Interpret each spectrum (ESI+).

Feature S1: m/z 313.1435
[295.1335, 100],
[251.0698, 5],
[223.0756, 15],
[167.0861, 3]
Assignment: Ion C19H21O4+, likely [M+H]+ of C19H20O4; structure open. Estimated probability 0.81. Eluted at 1113 s.
Annotated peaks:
  m/z 223.0756 C15H11O2+ loss of C4H10O2
  m/z 251.0698 C16H11O3+ loss of C3H10O
  m/z 295.1335 C19H19O3+ loss of H2O

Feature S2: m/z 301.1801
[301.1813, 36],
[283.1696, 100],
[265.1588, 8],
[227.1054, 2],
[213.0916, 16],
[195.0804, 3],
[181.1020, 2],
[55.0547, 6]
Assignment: Ion C19H25O3+, likely [M+H]+ of C19H24O3; structure open. Estimated probability 0.88. Eluted at 1099 s.
Candidates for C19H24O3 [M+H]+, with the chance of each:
  CC(CO)C1=Cc2ccc3c(c2C(O)C1=O)CCCC3(C)C (in silico), p=0.09
  Cc1cc2c(c3c1C(C)(C)CCC3)C(=O)OC21CC(C)CO1, p=0.08
  Cc1cc2c(cc1C(=O)O)C1(C)CCCC(C)(C)C1CC2=O, p=0.07
  not listed, p=0.76
Annotated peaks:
  m/z 55.0547 C4H7+
  m/z 213.0916 C14H13O2+ loss of C5H12O
  m/z 265.1588 C19H21O+ loss of 2 H2O
  m/z 283.1696 C19H23O2+ loss of H2O
  m/z 301.1813 C19H25O3+ precursor

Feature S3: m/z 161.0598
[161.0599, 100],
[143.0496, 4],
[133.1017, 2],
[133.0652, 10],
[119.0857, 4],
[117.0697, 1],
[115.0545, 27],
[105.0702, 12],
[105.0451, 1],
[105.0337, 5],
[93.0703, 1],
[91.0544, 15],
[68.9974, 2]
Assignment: Ion C10H9O2+, likely [M+H]+ of C10H8O2; structure open. Estimated probability 0.94. Eluted at 1119 s.
Annotated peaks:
  m/z 68.9974 C3HO2+ loss of C7H8
  m/z 91.0544 C7H7+ loss of C3H2O2
  m/z 105.0337 C7H5O+ loss of C3H4O
  m/z 105.0702 C8H9+ loss of C2O2
  m/z 115.0545 C9H7+ loss of CH2O2
  m/z 117.0697 C9H9+ loss of CO2
  m/z 133.0652 C9H9O+ loss of CO
  m/z 143.0496 C10H7O+ loss of H2O
  m/z 161.0599 C10H9O2+ precursor

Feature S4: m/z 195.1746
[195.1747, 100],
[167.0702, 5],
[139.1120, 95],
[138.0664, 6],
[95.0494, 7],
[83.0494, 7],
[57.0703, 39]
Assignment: Ion formula C13H23O+; adduct and structure open. Estimated probability 0.95. Eluted at 1103 s.
Annotated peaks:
  m/z 57.0703 C4H9+
  m/z 83.0494 C5H7O+
  m/z 95.0494 C6H7O+
  m/z 139.1120 C9H15O+ loss of C4H8
  m/z 195.1747 C13H23O+ precursor

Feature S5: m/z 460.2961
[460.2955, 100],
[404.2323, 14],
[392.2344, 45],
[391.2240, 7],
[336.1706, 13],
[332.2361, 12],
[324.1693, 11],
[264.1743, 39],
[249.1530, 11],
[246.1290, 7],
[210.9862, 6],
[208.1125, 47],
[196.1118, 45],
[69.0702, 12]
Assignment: Ion C29H38N3O2+, likely [M+H]+ of C29H37N3O2; structure open. Estimated probability 0.94. Eluted at 1109 s.
Candidates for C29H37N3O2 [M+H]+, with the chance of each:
  C=CC(C)(C)c1[nH]c2c(C=CC(=C)C)cc(CC=C(C)C)cc2c1CC1N=C(O)C(C)N=C1O (in silico), p=0.07
  C=CC(C)(C)c1[nH]c2c(C=CC(=C)C)c(CC=C(C)C)ccc2c1CC1NC(=O)C(C)NC1=O (in silico), p=0.05
  C=CC(C)(C)c1[nH]c2ccc(C=CC(=C)C)c(CC=C(C)C)c2c1CC1NC(=O)C(C)NC1=O (in silico), p=0.03
  not listed, p=0.85
Annotated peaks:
  m/z 69.0702 C5H9+
  m/z 196.1118 C14H14N+
  m/z 208.1125 C15H14N+
  m/z 246.1290 C18H16N+
  m/z 264.1743 C19H22N+
  m/z 336.1706 C20H22N3O2+
  m/z 392.2344 C24H30N3O2+ loss of C5H8
  m/z 460.2955 C29H38N3O2+ precursor

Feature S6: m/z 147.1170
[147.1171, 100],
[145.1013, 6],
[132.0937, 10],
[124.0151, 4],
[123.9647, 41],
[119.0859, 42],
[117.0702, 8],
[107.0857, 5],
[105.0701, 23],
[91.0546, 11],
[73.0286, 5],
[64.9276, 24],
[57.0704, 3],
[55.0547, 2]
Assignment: Ion formula C11H15+; adduct and structure open. Estimated probability 0.98. Eluted at 1098 s.
Candidates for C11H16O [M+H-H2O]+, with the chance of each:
  p-tert-Butylbenzyl alcohol, CC(C)(C)c1ccc(CO)cc1, p=0.19
  2-tert-butyl-4-methylidenecyclohexa-2,5-dien-1-ol, C=C1C=CC(O)C(C(C)(C)C)=C1, p=0.05
  not listed, p=0.76
Annotated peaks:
  m/z 55.0547 C4H7+ loss of C7H8
  m/z 57.0704 C4H9+ loss of C7H6
  m/z 91.0546 C7H7+ loss of C4H8
  m/z 105.0701 C8H9+ loss of C3H6
  m/z 107.0857 C8H11+ loss of C3H4
  m/z 117.0702 C9H9+ loss of C2H6
  m/z 119.0859 C9H11+ loss of C2H4
  m/z 132.0937 C10H12+•
  m/z 147.1171 C11H15+ precursor

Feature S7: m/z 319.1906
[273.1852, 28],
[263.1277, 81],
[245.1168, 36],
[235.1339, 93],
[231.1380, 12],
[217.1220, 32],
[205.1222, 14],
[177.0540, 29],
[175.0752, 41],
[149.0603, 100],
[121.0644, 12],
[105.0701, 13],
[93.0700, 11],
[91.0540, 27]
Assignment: Ion C19H27O4+, likely [M+H]+ of C19H26O4; structure open. Estimated probability 0.80. Eluted at 1093 s.
Annotated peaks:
  m/z 91.0540 C7H7+
  m/z 93.0700 C7H9+
  m/z 105.0701 C8H9+
  m/z 121.0644 C8H9O+
  m/z 149.0603 C9H9O2+
  m/z 175.0752 C11H11O2+
  m/z 177.0540 C10H9O3+
  m/z 205.1222 C13H17O2+
  m/z 217.1220 C14H17O2+
  m/z 231.1380 C15H19O2+ loss of C4H8O2
  m/z 235.1339 C14H19O3+ loss of C5H8O
  m/z 245.1168 C15H17O3+ loss of C4H10O
  m/z 263.1277 C15H19O4+ loss of C4H8
  m/z 273.1852 C18H25O2+ loss of CH2O2

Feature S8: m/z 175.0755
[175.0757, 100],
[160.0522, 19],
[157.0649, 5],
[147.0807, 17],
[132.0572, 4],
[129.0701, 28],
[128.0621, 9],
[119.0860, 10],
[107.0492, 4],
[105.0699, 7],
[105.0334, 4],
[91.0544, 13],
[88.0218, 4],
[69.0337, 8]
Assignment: Ion formula C11H11O2+; adduct and structure open. Possibly formed in the source. Estimated probability 0.94. Eluted at 1119 s.
Annotated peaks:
  m/z 69.0337 C4H5O+
  m/z 91.0544 C7H7+ loss of C4H4O2
  m/z 105.0334 C7H5O+ loss of C4H6O
  m/z 105.0699 C8H9+ loss of C3H2O2
  m/z 107.0492 C7H7O+ loss of C4H4O
  m/z 119.0860 C9H11+ loss of C2O2
  m/z 128.0621 C10H8+•
  m/z 129.0701 C10H9+ loss of CH2O2
  m/z 132.0572 C9H8O+•
  m/z 147.0807 C10H11O+ loss of CO
  m/z 157.0649 C11H9O+ loss of H2O
  m/z 160.0522 C10H8O2+•
  m/z 175.0757 C11H11O2+ precursor

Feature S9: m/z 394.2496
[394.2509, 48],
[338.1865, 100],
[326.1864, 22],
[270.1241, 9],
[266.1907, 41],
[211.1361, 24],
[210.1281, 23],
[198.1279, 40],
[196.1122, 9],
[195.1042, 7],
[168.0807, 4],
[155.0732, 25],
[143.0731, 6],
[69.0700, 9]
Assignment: Ion formula C24H32N3O2+; adduct and structure open. Estimated probability 1.00. Eluted at 1109 s.
Annotated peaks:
  m/z 69.0700 C5H9+
  m/z 155.0732 C11H9N+•
  m/z 196.1122 C14H14N+
  m/z 198.1279 C14H16N+
  m/z 210.1281 C15H16N+
  m/z 211.1361 C15H17N+•
  m/z 266.1907 C19H24N+
  m/z 270.1241 C15H16N3O2+
  m/z 326.1864 C19H24N3O2+ loss of C5H8
  m/z 338.1865 C20H24N3O2+ loss of C4H8
  m/z 394.2509 C24H32N3O2+ precursor

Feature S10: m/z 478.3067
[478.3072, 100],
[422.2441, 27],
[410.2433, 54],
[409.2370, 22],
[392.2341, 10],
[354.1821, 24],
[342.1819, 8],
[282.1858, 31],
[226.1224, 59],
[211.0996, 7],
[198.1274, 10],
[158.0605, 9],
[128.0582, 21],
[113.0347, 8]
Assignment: Ion C29H40N3O3+, likely [M+H]+ of C29H39N3O3; structure open. Estimated probability 0.97. Eluted at 1115 s.
Annotated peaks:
  m/z 113.0347 C4H5N2O2+
  m/z 158.0605 C10H8NO+
  m/z 198.1274 C14H16N+
  m/z 211.0996 C14H13NO+•
  m/z 226.1224 C15H16NO+
  m/z 282.1858 C19H24NO+
  m/z 342.1819 C19H24N3O3+
  m/z 354.1821 C20H24N3O3+
  m/z 392.2341 C24H30N3O2+ loss of C5H10O
  m/z 409.2370 C24H31N3O3+•
  m/z 422.2441 C25H32N3O3+ loss of C4H8
  m/z 478.3072 C29H40N3O3+ precursor

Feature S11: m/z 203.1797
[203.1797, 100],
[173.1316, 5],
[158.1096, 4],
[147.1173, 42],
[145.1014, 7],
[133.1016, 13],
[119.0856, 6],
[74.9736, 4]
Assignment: Ion formula C15H23+; adduct and structure open. Estimated probability 1.00. Eluted at 1095 s.
Annotated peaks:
  m/z 119.0856 C9H11+ loss of C6H12
  m/z 133.1016 C10H13+ loss of C5H10
  m/z 145.1014 C11H13+ loss of C4H10
  m/z 147.1173 C11H15+ loss of C4H8
  m/z 203.1797 C15H23+ precursor

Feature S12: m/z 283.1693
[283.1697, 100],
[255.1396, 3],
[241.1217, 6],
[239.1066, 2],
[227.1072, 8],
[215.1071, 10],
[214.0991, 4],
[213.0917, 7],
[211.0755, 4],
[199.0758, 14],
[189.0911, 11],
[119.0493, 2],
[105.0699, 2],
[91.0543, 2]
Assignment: Ion formula C19H23O2+; adduct and structure open. Estimated probability 1.00. Eluted at 1113 s.
Candidates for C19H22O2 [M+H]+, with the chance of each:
  Miltirone, CC(C)C1=Cc2ccc3c(c2C(=O)C1=O)CCCC3(C)C, p=0.25
  not listed, p=0.75
Annotated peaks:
  m/z 91.0543 C7H7+
  m/z 105.0699 C8H9+
  m/z 119.0493 C8H7O+
  m/z 189.0911 C12H13O2+ loss of C7H10
  m/z 199.0758 C13H11O2+ loss of C6H12
  m/z 211.0755 C14H11O2+ loss of C5H12
  m/z 213.0917 C14H13O2+ loss of C5H10
  m/z 214.0991 C14H14O2+•
  m/z 215.1071 C14H15O2+ loss of C5H8
  m/z 227.1072 C15H15O2+ loss of C4H8
  m/z 239.1066 C16H15O2+ loss of C3H8
  m/z 283.1697 C19H23O2+ precursor

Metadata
Source: Camellia sinensis
Instrument: Thermo Q-Exactive Focus
Study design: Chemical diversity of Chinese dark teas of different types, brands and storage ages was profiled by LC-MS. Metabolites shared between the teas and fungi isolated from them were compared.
Material: dark tea leaves
Data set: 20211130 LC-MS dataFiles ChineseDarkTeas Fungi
Tags: Chinese dark teas, fungi
